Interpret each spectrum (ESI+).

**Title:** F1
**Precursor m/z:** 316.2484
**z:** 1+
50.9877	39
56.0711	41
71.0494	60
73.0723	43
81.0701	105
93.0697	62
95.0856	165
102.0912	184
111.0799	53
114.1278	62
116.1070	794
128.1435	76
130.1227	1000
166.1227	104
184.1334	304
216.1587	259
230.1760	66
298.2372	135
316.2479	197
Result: Tentative composition C17H34NO4+. Retention time: 247 s.
Peaks:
  316.2479 C17H34NO4+ precursor
  298.2372 C17H32NO3+ (H2O lost)
  230.1760 C12H24NO3+ (C5H10O lost)
  216.1587 C11H22NO3+
  184.1334 C10H18NO2+
  166.1227 C10H16NO+
  130.1227 C7H16NO+
  128.1435 C8H18N+
  116.1070 C6H14NO+
  114.1278 C7H16N+
  111.0799 C7H11O+
  102.0912 C5H12NO+
  95.0856 C7H11+
  93.0697 C7H9+
  81.0701 C6H9+
  71.0494 C4H7O+

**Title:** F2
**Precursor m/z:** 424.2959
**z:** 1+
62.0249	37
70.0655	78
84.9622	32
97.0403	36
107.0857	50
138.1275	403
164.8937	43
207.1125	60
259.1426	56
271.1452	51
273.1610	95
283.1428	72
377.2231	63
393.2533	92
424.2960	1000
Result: The ion is C26H38N3O2+. Retention time: 249 s.
Peaks:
  424.2960 C26H38N3O2+ precursor
  393.2533 C25H33N2O2+ (CH5N lost)
  271.1452 C16H19N2O2+
  207.1125 C11H15N2O2+
  138.1275 C9H16N+
  107.0857 C8H11+
  97.0403 C4H5N2O+
  70.0655 C4H8N+

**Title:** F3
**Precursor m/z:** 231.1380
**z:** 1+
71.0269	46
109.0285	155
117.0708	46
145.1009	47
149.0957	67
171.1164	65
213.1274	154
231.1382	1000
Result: The ion is C15H19O2+. Retention time: 251 s.
Peaks:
  231.1382 C15H19O2+ precursor
  213.1274 C15H17O+ (H2O lost)
  171.1164 C13H15+ (C2H4O2 lost)
  149.0957 C10H13O+ (C5H6O lost)
  145.1009 C11H13+ (C4H6O2 lost)
  117.0708 C9H9+
  109.0285 C6H5O2+
Structure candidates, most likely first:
  0.11 tetracyclo[7.6.0.01,12.04,9]pentadec-3-ene-5,10-dione, O=C1CCCC23C(=O)CC4CCCC42CC=C13 as [M+H]+
  0.05 Pterosin A, Cc1cc2c(c(C)c1CCO)C(=O)C(C)(CO)C2 as [M+H-H2O]+
  0.04 Cc1cc2c(c(C)c1CCO)C(=O)C(C)(C)C2O as [M+H-H2O]+
  0.80 not listed

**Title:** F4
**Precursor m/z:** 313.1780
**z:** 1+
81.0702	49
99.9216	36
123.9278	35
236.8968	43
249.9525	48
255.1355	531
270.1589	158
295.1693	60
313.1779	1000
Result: The ion is C18H26NaO3+. This ion alone may not settle the call. Retention time: 252 s.
Peaks:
  313.1779 C18H26NaO3+ precursor
  270.1589 C16H23NaO2+•
  255.1355 C15H20NaO2+ (C3H6O lost)
  81.0702 C6H9+

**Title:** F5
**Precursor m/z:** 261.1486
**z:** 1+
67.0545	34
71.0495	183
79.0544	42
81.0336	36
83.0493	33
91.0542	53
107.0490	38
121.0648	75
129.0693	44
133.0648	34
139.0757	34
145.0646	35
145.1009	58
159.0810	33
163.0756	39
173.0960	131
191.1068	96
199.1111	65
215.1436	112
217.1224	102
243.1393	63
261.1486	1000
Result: The ion is C16H21O3+. Retention time: 256 s.
Peaks:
  261.1486 C16H21O3+ precursor
  217.1224 C14H17O2+ (C2H4O lost)
  215.1436 C15H19O+ (CH2O2 lost)
  199.1111 C14H15O+ (C2H6O2 lost)
  191.1068 C12H15O2+ (C4H6O lost)
  173.0960 C12H13O+ (C4H8O2 lost)
  163.0756 C10H11O2+ (C6H10O lost)
  159.0810 C11H11O+
  145.1009 C11H13+
  145.0646 C10H9O+
  139.0757 C8H11O2+
  133.0648 C9H9O+
  129.0693 C10H9+
  121.0648 C8H9O+
  107.0490 C7H7O+
  91.0542 C7H7+
  83.0493 C5H7O+
  81.0336 C5H5O+
  79.0544 C6H7+
  71.0495 C4H7O+
  67.0545 C5H7+

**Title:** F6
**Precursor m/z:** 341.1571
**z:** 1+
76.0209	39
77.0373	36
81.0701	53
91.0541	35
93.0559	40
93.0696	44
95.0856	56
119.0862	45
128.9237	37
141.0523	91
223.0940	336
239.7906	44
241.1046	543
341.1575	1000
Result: Ion C15H26NaO7+, likely [M+Na]+ of C15H26O7; structure open. Retention time: 257 s.
Peaks:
  341.1575 C15H26NaO7+ precursor
  241.1046 C10H18NaO5+
  223.0940 C10H16NaO4+
  141.0523 C5H10NaO3+
  119.0862 C9H11+
  95.0856 C7H11+
  93.0696 C7H9+
  91.0541 C7H7+
  81.0701 C6H9+

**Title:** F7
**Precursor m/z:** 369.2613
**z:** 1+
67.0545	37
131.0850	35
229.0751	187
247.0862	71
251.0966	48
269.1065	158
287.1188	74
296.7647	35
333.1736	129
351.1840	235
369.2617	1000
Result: Unknown. Retention time: 265 s.

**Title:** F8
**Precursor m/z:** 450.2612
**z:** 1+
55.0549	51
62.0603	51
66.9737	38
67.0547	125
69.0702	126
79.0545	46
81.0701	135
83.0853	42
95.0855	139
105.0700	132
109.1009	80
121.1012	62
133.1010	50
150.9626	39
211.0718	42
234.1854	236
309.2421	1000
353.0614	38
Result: LPE 16:2, C21H40NO7P, [M+H]+; lysophosphatidylethanolamine by its class-specific fragments. Retention time: 273 s.
Peaks:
  309.2421 C19H33O3+
  234.1854 C15H24NO+
  133.1010 C10H13+
  121.1012 C9H13+
  109.1009 C8H13+
  105.0700 C8H9+
  95.0855 C7H11+
  83.0853 C6H11+
  81.0701 C6H9+
  79.0545 C6H7+
  69.0702 C5H9+
  67.0547 C5H7+
  62.0603 C2H8NO+
  55.0549 C4H7+

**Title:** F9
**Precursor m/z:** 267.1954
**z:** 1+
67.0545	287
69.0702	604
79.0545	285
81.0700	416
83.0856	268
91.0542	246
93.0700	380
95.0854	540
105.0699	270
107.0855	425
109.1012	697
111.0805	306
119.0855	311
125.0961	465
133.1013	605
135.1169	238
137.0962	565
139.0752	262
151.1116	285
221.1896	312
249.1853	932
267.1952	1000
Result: Level 3: related to FA 18:3;O, with -C2H4 (-28.0313 Da). 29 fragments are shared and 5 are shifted. That gives C16H26O3 ([M+H]+). Suggests C2H4 fewer (chain two carbons shorter). The link is tentative. Retention time: 277 s.
Peaks:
  267.1952 C16H27O3+ precursor
  249.1853 C16H25O2+ (H2O lost)
  221.1896 C15H25O+ (CH2O2 lost)
  151.1116 C10H15O+
  137.0962 C9H13O+
  135.1169 C10H15+
  133.1013 C10H13+
  125.0961 C8H13O+
  119.0855 C9H11+
  111.0805 C7H11O+
  109.1012 C8H13+
  107.0855 C8H11+
  105.0699 C8H9+
  95.0854 C7H11+
  93.0700 C7H9+
  91.0542 C7H7+
  83.0856 C6H11+
  81.0700 C6H9+
  79.0545 C6H7+
  69.0702 C5H9+
  67.0545 C5H7+

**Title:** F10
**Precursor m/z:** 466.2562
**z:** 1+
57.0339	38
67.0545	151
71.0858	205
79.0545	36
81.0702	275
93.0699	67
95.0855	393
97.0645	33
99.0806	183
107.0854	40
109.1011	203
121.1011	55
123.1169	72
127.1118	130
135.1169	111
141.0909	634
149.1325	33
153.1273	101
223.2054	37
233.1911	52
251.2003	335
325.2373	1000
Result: The ion is C21H41NO8P+. Likely class: Glycerophospholipids. Retention time: 277 s.
Peaks:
  325.2373 C19H33O4+
  251.2003 C16H27O2+
  233.1911 C16H25O+
  153.1273 C10H17O+
  141.0909 C8H13O2+
  135.1169 C10H15+
  127.1118 C8H15O+
  123.1169 C9H15+
  121.1011 C9H13+
  109.1011 C8H13+
  99.0806 C6H11O+
  95.0855 C7H11+
  93.0699 C7H9+
  81.0702 C6H9+
  71.0858 C5H11+
  67.0545 C5H7+

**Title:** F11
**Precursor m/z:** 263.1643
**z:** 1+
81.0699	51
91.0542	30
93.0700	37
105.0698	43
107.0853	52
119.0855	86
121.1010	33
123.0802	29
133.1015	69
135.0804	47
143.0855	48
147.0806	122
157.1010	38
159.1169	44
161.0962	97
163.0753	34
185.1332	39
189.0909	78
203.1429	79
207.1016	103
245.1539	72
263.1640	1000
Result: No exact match. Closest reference: artemisinin, CC1CCC2C(C)C(=O)OC3OC4(C)CCC1C32OO4 ([M+H-H2O]+ 265.1434), shifted by -1.9793 (+CH2 -O). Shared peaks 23, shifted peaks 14. That gives C16H23O3+. Treat the relationship as a lead only. Retention time: 282 s.
Peaks:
  263.1640 C16H23O3+ precursor
  245.1539 C16H21O2+ (H2O lost)
  207.1016 C12H15O3+ (C4H8 lost)
  203.1429 C14H19O+ (C2H4O2 lost)
  189.0909 C12H13O2+ (C4H10O lost)
  185.1332 C14H17+ (C2H6O3 lost)
  161.0962 C11H13O+
  159.1169 C12H15+
  157.1010 C12H13+
  147.0806 C10H11O+
  143.0855 C11H11+
  135.0804 C9H11O+
  133.1015 C10H13+
  123.0802 C8H11O+
  121.1010 C9H13+
  119.0855 C9H11+
  107.0853 C8H11+
  105.0698 C8H9+
  93.0700 C7H9+
  91.0542 C7H7+
  81.0699 C6H9+

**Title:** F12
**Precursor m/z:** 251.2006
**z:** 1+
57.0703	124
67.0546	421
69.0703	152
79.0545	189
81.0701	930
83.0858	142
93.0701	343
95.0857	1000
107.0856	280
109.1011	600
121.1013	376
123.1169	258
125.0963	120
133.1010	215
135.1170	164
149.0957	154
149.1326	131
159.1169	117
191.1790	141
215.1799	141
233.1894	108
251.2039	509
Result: C16H26O2, [M+H]+: Sclareolide or an isomer (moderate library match). CC1(C)CCCC2(C)C1CCC1(C)OC(=O)CC12. (Organoheterocyclic compounds > Naphthofurans). Retention time: 288 s.
Peaks:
  233.1894 C16H25O+ (H2O lost)
  215.1799 C16H23+ (2 H2O lost)
  191.1790 C14H23+ (C2H4O2 lost)
  149.1326 C11H17+
  149.0957 C10H13O+
  135.1170 C10H15+
  133.1010 C10H13+
  123.1169 C9H15+
  121.1013 C9H13+
  109.1011 C8H13+
  107.0856 C8H11+
  95.0857 C7H11+
  93.0701 C7H9+
  83.0858 C6H11+
  81.0701 C6H9+
  79.0545 C6H7+
  69.0703 C5H9+
  67.0546 C5H7+
  57.0703 C4H9+

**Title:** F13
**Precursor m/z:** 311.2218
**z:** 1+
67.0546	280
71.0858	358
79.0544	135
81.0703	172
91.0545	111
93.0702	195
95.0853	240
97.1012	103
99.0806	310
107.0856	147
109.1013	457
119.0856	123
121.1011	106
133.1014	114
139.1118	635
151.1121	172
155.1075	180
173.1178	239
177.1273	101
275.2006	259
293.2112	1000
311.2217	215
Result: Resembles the [M+H]+ spectrum of FA 18:3;O (m/z 295.2268); the precursor differs by +O. (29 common, 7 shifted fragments) Likely C18H30O4, observed as [M+H]+. Treat the relationship as a lead only. Retention time: 291 s.
Peaks:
  311.2217 C18H31O4+ precursor
  293.2112 C18H29O3+ (H2O lost)
  177.1273 C12H17O+
  151.1121 C10H15O+
  139.1118 C9H15O+
  133.1014 C10H13+
  121.1011 C9H13+
  119.0856 C9H11+
  109.1013 C8H13+
  107.0856 C8H11+
  99.0806 C6H11O+
  97.1012 C7H13+
  95.0853 C7H11+
  93.0702 C7H9+
  91.0545 C7H7+
  81.0703 C6H9+
  79.0544 C6H7+
  71.0858 C5H11+
  67.0546 C5H7+

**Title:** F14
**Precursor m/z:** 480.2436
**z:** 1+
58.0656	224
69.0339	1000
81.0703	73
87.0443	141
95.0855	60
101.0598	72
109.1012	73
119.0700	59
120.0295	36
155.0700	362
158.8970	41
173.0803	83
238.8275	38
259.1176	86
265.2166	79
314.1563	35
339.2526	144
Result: The ion is C21H38NO11+. Likely class: Carboxylic acids and derivatives. Retention time: 294 s.
Peaks:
  339.2526 C20H35O4+
  265.2166 C17H29O2+
  259.1176 C12H19O6+
  173.0803 C8H13O4+
  155.0700 C8H11O3+
  119.0700 C5H11O3+
  109.1012 C8H13+
  101.0598 C5H9O2+
  95.0855 C7H11+
  87.0443 C4H7O2+
  81.0703 C6H9+
  69.0339 C4H5O+

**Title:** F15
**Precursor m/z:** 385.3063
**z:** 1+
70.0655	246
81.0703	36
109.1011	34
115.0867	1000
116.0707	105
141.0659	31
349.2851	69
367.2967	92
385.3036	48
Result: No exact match. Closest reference: FA 16:1 amide of ornithine ([M+H]+ 369.3112), shifted by +15.9949 (+O). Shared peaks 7, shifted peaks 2. That gives C21H40N2O4 ([M+H]+). Most simply an extra oxygen (hydroxylated or oxidized form), position undetermined. The scaffold is a hypothesis. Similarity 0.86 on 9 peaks. Retention time: 309 s.
Peaks:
  385.3036 C21H41N2O4+ precursor
  367.2967 C21H39N2O3+ (H2O lost)
  349.2851 C21H37N2O2+ (2 H2O lost)
  116.0707 C5H10NO2+
  115.0867 C5H11N2O+
  109.1011 C8H13+
  81.0703 C6H9+
  70.0655 C4H8N+

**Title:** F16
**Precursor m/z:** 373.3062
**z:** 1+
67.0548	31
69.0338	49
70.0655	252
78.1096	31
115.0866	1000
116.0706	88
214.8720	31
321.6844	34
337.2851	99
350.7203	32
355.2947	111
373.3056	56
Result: Ion C20H41N2O4+, likely [M+H]+ of C20H40N2O4; structure open. Likely class: Carboxylic acids and derivatives. Retention time: 311 s.
Peaks:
  373.3056 C20H41N2O4+ precursor
  355.2947 C20H39N2O3+ (H2O lost)
  337.2851 C20H37N2O2+ (2 H2O lost)
  116.0706 C5H10NO2+
  115.0866 C5H11N2O+
  70.0655 C4H8N+
  69.0338 C4H5O+

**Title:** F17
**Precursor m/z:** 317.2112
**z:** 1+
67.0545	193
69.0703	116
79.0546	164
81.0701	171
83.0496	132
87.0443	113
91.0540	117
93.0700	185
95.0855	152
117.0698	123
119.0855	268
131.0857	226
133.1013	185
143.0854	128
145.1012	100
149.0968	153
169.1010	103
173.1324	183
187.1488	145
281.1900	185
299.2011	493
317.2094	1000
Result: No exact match. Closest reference: FA 20:5;O ([M+H-H2O]+ 301.2162), shifted by +15.9949 (+O). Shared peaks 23, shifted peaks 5. That gives C20H29O3+. The formula is firmer than the structure. Retention time: 315 s.
Peaks:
  317.2094 C20H29O3+ precursor
  299.2011 C20H27O2+ (H2O lost)
  281.1900 C20H25O+ (2 H2O lost)
  187.1488 C14H19+
  173.1324 C13H17+
  169.1010 C13H13+
  149.0968 C10H13O+
  145.1012 C11H13+
  143.0854 C11H11+
  133.1013 C10H13+
  131.0857 C10H11+
  119.0855 C9H11+
  117.0698 C9H9+
  95.0855 C7H11+
  93.0700 C7H9+
  91.0540 C7H7+
  83.0496 C5H7O+
  81.0701 C6H9+
  79.0546 C6H7+
  69.0703 C5H9+
  67.0545 C5H7+

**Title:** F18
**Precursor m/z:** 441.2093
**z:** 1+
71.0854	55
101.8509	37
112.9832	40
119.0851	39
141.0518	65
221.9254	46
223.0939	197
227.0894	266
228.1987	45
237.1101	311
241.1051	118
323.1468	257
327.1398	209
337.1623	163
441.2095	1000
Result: Ion C20H34NaO9+, likely [M+Na]+ of C20H34O9; structure open. Retention time: 325 s.
Peaks:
  441.2095 C20H34NaO9+ precursor
  337.1623 C16H26NaO6+
  323.1468 C15H24NaO6+
  241.1051 C10H18NaO5+
  237.1101 C11H18NaO4+
  227.0894 C9H16NaO5+
  223.0939 C10H16NaO4+
  141.0518 C5H10NaO3+
  119.0851 C9H11+
  71.0854 C5H11+

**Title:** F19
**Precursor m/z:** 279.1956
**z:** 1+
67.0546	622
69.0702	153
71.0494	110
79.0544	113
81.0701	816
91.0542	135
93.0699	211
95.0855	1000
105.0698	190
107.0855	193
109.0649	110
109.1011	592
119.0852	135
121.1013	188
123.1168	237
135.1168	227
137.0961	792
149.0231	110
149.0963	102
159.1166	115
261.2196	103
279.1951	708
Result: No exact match. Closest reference: FA 17:2;O ([M+H-H2O]+ 265.2162), shifted by +13.9793 (+O -H2). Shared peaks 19, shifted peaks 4. Ion formula C17H27O3+. Likely change: CH2 oxidized to a carbonyl. The formula is firmer than the structure. Retention time: 327 s.
Peaks:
  279.1951 C17H27O3+ precursor
  159.1166 C12H15+
  149.0963 C10H13O+
  137.0961 C9H13O+
  135.1168 C10H15+
  123.1168 C9H15+
  121.1013 C9H13+
  119.0852 C9H11+
  109.1011 C8H13+
  109.0649 C7H9O+
  107.0855 C8H11+
  105.0698 C8H9+
  95.0855 C7H11+
  93.0699 C7H9+
  91.0542 C7H7+
  81.0701 C6H9+
  79.0544 C6H7+
  71.0494 C4H7O+
  69.0702 C5H9+
  67.0546 C5H7+

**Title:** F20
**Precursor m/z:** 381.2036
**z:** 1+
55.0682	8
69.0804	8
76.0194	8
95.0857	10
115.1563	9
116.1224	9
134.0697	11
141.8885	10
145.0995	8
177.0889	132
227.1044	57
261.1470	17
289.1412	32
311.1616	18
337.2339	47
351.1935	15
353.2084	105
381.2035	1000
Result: Ion C22H30NaO4+, likely [M+Na]+ of C22H30O4; structure open. Retention time: 338 s.
Peaks:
  381.2035 C22H30NaO4+ precursor
  353.2084 C21H30NaO3+ (CO lost)
  351.1935 C21H28NaO3+ (CH2O lost)
  311.1616 C18H24NaO3+ (C4H6O lost)
  289.1412 C15H22NaO4+ (C7H8 lost)
  261.1470 C14H22NaO3+
  227.1044 C13H16NaO2+
  177.0889 C9H14NaO2+
  95.0857 C7H11+
Structure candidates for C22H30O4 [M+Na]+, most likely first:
  0.19 CC(C=CC=C(C)C(=O)CC12OC1(C)CC(O)CC2(C)C)=CC=CC=O (in silico)
  0.81 not listed

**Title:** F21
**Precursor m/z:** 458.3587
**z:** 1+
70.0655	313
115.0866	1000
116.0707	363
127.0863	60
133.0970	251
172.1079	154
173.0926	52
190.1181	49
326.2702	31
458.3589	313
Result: Ion C24H48N3O5+, likely [M+H]+ of C24H47N3O5; structure open. Likely class: Carboxylic acids and derivatives. Retention time: 342 s.
Peaks:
  458.3589 C24H48N3O5+ precursor
  190.1181 C7H16N3O3+
  173.0926 C7H13N2O3+
  172.1079 C7H14N3O2+
  133.0970 C5H13N2O2+
  127.0863 C6H11N2O+
  116.0707 C5H10NO2+
  115.0866 C5H11N2O+
  70.0655 C4H8N+
Structure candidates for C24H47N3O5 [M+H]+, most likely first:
  0.22 CCCCCCCCCCCCCCC(O)CC(=O)NCC(=O)NC(CCCN)C(=O)O (in silico)
  0.78 not listed

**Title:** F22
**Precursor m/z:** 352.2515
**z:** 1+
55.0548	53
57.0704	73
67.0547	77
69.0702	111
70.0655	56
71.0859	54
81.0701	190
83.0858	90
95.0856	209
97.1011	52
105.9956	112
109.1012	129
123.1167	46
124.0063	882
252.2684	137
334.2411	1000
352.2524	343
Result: Ion C17H38NO4S+, likely [M+H]+ of C17H37NO4S; structure open. Likely class: Organic sulfonic acids and derivatives. Retention time: 342 s.
Peaks:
  352.2524 C17H38NO4S+ precursor
  334.2411 C17H36NO3S+ (H2O lost)
  252.2684 C17H34N+ (H4O4S lost)
  124.0063 C2H6NO3S+
  123.1167 C9H15+
  109.1012 C8H13+
  105.9956 C2H4NO2S+
  97.1011 C7H13+
  95.0856 C7H11+
  83.0858 C6H11+
  81.0701 C6H9+
  71.0859 C5H11+
  70.0655 C4H8N+
  69.0702 C5H9+
  67.0547 C5H7+
  57.0704 C4H9+
  55.0548 C4H7+
Structure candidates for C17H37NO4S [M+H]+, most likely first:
  0.30 Capnine, CC(C)CCCCCCCCCCCC(O)C(N)CS(=O)(=O)O
  0.08 CCCCCCCCCCCCCCC(O)C(N)CS(=O)(=O)O (in silico)
  0.62 not listed

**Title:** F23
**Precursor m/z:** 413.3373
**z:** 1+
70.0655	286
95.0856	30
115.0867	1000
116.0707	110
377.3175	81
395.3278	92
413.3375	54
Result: Ion C23H45N2O4+, likely [M+H]+ of C23H44N2O4; structure open. Likely class: Carboxylic acids and derivatives. Retention time: 343 s.
Peaks:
  413.3375 C23H45N2O4+ precursor
  395.3278 C23H43N2O3+ (H2O lost)
  377.3175 C23H41N2O2+ (2 H2O lost)
  116.0707 C5H10NO2+
  115.0867 C5H11N2O+
  70.0655 C4H8N+

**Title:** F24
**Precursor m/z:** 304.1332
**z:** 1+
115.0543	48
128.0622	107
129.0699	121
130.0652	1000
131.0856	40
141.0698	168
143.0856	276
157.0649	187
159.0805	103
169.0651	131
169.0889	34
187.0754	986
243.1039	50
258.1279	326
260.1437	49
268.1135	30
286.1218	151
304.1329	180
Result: The ion is C20H18NO2+. Likely class: Indoles and derivatives. Retention time: 344 s.
Peaks:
  304.1329 C20H18NO2+ precursor
  260.1437 C19H18N+ (CO2 lost)
  258.1279 C19H16N+ (CH2O2 lost)
  187.0754 C12H11O2+
  169.0651 C12H9O+
  159.0805 C11H11O+
  157.0649 C11H9O+
  143.0856 C11H11+
  141.0698 C11H9+
  131.0856 C10H11+
  130.0652 C9H8N+
  129.0699 C10H9+
  128.0622 C10H8+•
  115.0543 C9H7+

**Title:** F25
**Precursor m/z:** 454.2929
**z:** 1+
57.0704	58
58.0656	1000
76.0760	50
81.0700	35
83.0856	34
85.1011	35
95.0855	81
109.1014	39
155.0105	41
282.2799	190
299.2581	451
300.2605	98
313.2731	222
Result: Ion C21H45NO7P+, likely [M+H]+ of C21H44NO7P; structure open. Likely class: Glycerophospholipids. Retention time: 354 s.
Peaks:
  313.2731 C19H37O3+
  299.2581 C18H35O3+
  282.2799 C18H36NO+
  155.0105 C3H8O5P+
  95.0855 C7H11+
  76.0760 C3H10NO+
  58.0656 C3H8N+
  57.0704 C4H9+
Structure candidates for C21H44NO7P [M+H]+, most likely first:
  0.14 CCC(C)CCCCCCCCCCC(=O)OCC(O)COP(=O)(O)OCCNC
  0.12 CCCCCCCCCCCCCCC(=O)OCC(O)COP(=O)(O)OCCNC (in silico)
  0.74 not listed

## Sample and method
Source given for the study: environmental samples
Mass spectrometer: Q Exactive
Run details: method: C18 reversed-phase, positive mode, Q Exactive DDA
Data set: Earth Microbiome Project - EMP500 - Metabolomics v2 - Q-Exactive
